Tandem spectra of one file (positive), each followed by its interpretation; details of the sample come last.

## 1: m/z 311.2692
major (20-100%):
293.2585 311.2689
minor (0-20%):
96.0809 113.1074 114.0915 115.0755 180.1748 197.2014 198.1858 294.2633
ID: Ion formula C18H35N2O2+; adduct and structure open. Estimated probability 0.97. Elutes at 231 s.
Fragment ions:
- 96.0809: C6H10N+
- 113.1074: C6H13N2+
- 114.0915: C6H12NO+
- 180.1748: C12H22N+
- 197.2014: C12H25N2+
- 198.1858: C12H24NO+
- 293.2585: C18H33N2O+ (H2O lost)
- 311.2689: precursor

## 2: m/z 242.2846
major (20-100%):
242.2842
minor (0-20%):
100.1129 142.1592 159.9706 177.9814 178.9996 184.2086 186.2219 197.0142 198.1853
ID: Ion formula C16H36N+; adduct and structure open. Class: Organonitrogen compounds. Estimated probability 0.99. Elutes at 237 s.
Fragment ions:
- 100.1129: C6H14N+
- 142.1592: C9H20N+
- 186.2219: C12H28N+ (C4H8 lost)
- 242.2842: precursor

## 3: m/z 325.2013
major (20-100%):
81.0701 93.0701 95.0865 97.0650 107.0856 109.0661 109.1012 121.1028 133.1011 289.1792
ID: Ion formula C18H29O5+; adduct and structure open. Estimated probability 0.96. Elutes at 256 s.
Fragment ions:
- 81.0701: C6H9+
- 93.0701: C7H9+
- 95.0865: C7H11+
- 97.0650: C6H9O+
- 107.0856: C8H11+
- 109.1012: C8H13+
- 133.1011: C10H13+
- 289.1792: C18H25O3+ (2 H2O lost)

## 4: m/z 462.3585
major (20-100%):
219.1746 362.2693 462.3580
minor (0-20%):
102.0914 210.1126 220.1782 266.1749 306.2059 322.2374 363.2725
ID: Likely formula C28H47NO4 ([M+H]+, ion C28H48NO4+). Estimated probability 0.99. Elutes at 269 s.
Fragment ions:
- 102.0914: C5H12NO+
- 210.1126: C11H16NO3+
- 219.1746: C15H23O+
- 266.1749: C15H24NO3+
- 306.2059: C18H28NO3+
- 322.2374: C19H32NO3+
- 362.2693: C22H36NO3+
- 462.3580: precursor
Possible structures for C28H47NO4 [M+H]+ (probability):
- CC(C)(C)c1cc(CCC(=O)OCCN2C(C)(C)CC(O)CC2(C)C)cc(C(C)(C)C)c1O (in silico), p=0.18
- CC(C)(C)c1cc(CCC(=O)OC2CC(C)(C)N(CCO)C(C)(C)C2)cc(C(C)(C)C)c1O, p=0.06
- CCCCc1cc(CCC(=O)OCCN2C(C)(C)CC(O)CC2(C)C)cc(CCCC)c1O, p=0.05
- none of these, p=0.71

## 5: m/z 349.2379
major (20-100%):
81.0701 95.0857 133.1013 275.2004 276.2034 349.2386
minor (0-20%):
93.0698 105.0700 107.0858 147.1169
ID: Ion formula C21H33O4+; adduct and structure open. Estimated probability 1.00. Elutes at 278 s.
Fragment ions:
- 81.0701: C6H9+
- 93.0698: C7H9+
- 95.0857: C7H11+
- 105.0700: C8H9+
- 107.0858: C8H11+
- 133.1013: C10H13+
- 147.1169: C11H15+
- 275.2004: C18H27O2+ (C3H6O2 lost)
- 349.2386: precursor
Possible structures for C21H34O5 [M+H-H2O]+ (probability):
- CCC=CCC1C(=O)C=CC1CCCCCCCC(=O)OCC(O)CO, p=0.38
- none of these, p=0.62

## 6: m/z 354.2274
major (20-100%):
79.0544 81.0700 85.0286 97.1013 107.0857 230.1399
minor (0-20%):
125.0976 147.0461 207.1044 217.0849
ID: Ion formula C19H32NO5+; adduct and structure open. Estimated probability 0.99. Elutes at 280 s.
Fragment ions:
- 79.0544: C6H7+
- 81.0700: C6H9+
- 85.0286: C4H5O2+
- 97.1013: C7H13+
- 107.0857: C8H11+
- 230.1399: C11H20NO4+

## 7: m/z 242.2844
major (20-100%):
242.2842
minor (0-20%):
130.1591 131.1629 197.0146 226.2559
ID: Ion formula C16H36N+; adduct and structure open. Class: Organonitrogen compounds. Estimated probability 1.00. Elutes at 282 s.
Fragment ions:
- 130.1591: C8H20N+
- 242.2842: precursor

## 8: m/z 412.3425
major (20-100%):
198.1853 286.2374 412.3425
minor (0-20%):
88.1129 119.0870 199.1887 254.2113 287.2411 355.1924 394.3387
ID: Ion formula C24H46NO4+; adduct and structure open. Estimated probability 0.96. Elutes at 287 s.
Fragment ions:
- 88.1129: C5H14N+
- 198.1853: C12H24NO+
- 254.2113: C15H28NO2+
- 286.2374: C16H32NO3+
- 412.3425: precursor

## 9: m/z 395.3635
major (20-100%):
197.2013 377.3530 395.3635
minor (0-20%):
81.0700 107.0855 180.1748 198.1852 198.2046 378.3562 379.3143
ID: Tentative composition C24H47N2O2+. Estimated probability 0.78. Elutes at 301 s.
Fragment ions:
- 180.1748: C12H22N+
- 197.2013: C12H25N2+
- 198.1852: C12H24NO+
- 377.3530: C24H45N2O+ (H2O lost)
- 395.3635: precursor

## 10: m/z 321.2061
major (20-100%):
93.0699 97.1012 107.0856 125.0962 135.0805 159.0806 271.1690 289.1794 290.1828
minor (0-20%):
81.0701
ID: Likely formula C19H28O4 ([M+H]+, ion C19H29O4+). Estimated probability 0.94. Elutes at 306 s.
Fragment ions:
- 81.0701: C6H9+
- 93.0699: C7H9+
- 97.1012: C7H13+
- 107.0856: C8H11+
- 125.0962: C8H13O+
- 135.0805: C9H11O+
- 159.0806: C11H11O+
- 271.1690: C18H23O2+ (CH6O2 lost)
- 289.1794: C18H25O3+ (CH4O lost)

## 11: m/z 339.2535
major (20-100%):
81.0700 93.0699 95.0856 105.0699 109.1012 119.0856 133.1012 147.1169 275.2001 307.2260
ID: Likely formula C20H34O4 ([M+H]+, ion C20H35O4+). Estimated probability 0.85. Elutes at 330 s.
Fragment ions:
- 81.0700: C6H9+
- 93.0699: C7H9+
- 95.0856: C7H11+
- 105.0699: C8H9+
- 109.1012: C8H13+
- 119.0856: C9H11+
- 133.1012: C10H13+
- 147.1169: C11H15+
- 275.2001: C18H27O2+ (C2H8O2 lost)
- 307.2260: C19H31O3+ (CH4O lost)

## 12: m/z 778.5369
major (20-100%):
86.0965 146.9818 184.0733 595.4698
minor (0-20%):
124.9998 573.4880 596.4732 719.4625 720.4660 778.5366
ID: Ion formula C42H78NNaO8P+; adduct and structure open. Class: Glycerophospholipids. Estimated probability 0.97. Elutes at 333 s.
Fragment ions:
- 86.0965: C5H12N+
- 146.9818: C2H5NaO4P+
- 719.4625: C39H69NaO8P+ (C3H9N lost)
- 778.5366: precursor

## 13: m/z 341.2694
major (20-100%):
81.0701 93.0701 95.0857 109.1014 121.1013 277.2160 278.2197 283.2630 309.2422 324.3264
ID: Likely formula C20H36O4 ([M+H]+, ion C20H37O4+). Estimated probability 0.98. Elutes at 336 s.
Fragment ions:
- 81.0701: C6H9+
- 93.0701: C7H9+
- 95.0857: C7H11+
- 109.1014: C8H13+
- 121.1013: C9H13+
- 277.2160: C18H29O2+ (C2H8O2 lost)
- 283.2630: C18H35O2+ (C2H2O2 lost)
- 309.2422: C19H33O3+ (CH4O lost)

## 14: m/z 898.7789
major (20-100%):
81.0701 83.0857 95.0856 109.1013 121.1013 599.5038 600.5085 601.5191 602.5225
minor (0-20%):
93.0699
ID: Likely formula C57H100O6 ([M+NH4]+, ion C57H104NO6+). Class: Glycerolipids. Estimated probability 0.95. Elutes at 357 s.
Fragment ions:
- 81.0701: C6H9+
- 83.0857: C6H11+
- 93.0699: C7H9+
- 95.0856: C7H11+
- 109.1013: C8H13+
- 121.1013: C9H13+
- 599.5038: C39H67O4+
- 600.5085: C39H68O4+•
- 601.5191: C39H69O4+

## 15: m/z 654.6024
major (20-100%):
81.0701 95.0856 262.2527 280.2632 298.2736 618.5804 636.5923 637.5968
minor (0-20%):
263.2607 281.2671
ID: Ion formula C40H80NO5+; adduct and structure open. Class: Sphingolipids. Estimated probability 0.99. Elutes at 362 s.
Fragment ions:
- 81.0701: C6H9+
- 95.0856: C7H11+
- 262.2527: C18H32N+
- 280.2632: C18H34NO+
- 298.2736: C18H36NO2+
- 618.5804: C40H76NO3+ (2 H2O lost)
- 636.5923: C40H78NO4+ (H2O lost)

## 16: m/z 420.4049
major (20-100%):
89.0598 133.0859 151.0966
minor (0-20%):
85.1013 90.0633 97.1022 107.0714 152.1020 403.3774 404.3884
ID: Likely formula C24H50O4 ([M+NH4]+, ion C24H54NO4+). Class: Organooxygen compounds. Estimated probability 0.97. Elutes at 377 s.
Fragment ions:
- 85.1013: C6H13+
- 97.1022: C7H13+
- 151.0966: C6H15O4+
- 403.3774: C24H51O4+ (NH3 lost)
Possible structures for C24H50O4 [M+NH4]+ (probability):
- 2-[2-(2-octadecoxyethoxy)ethoxy]ethanol, CCCCCCCCCCCCCCCCCCOCCOCCOCCO, p=0.46
- CC(C)CCCCCCCCCCCCCCCOCCOCCOCCO (in silico), p=0.06
- none of these, p=0.48

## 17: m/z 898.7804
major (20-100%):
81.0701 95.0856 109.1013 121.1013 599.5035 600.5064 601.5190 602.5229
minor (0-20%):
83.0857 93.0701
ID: Likely formula C57H100O6 ([M+NH4]+, ion C57H104NO6+). Class: Glycerolipids. Estimated probability 0.95. Elutes at 398 s.
Fragment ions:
- 81.0701: C6H9+
- 83.0857: C6H11+
- 93.0701: C7H9+
- 95.0856: C7H11+
- 109.1013: C8H13+
- 121.1013: C9H13+
- 599.5035: C39H67O4+
- 601.5190: C39H69O4+

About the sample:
Organism: Zea mays
Instrument: Q-Exactive
Preparation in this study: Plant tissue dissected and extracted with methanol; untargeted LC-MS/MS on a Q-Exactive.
Extract: methanol
Material: corn plant tissue
Treatment: untreated control
Title: Corn-Bacillus Interaction V
Tags: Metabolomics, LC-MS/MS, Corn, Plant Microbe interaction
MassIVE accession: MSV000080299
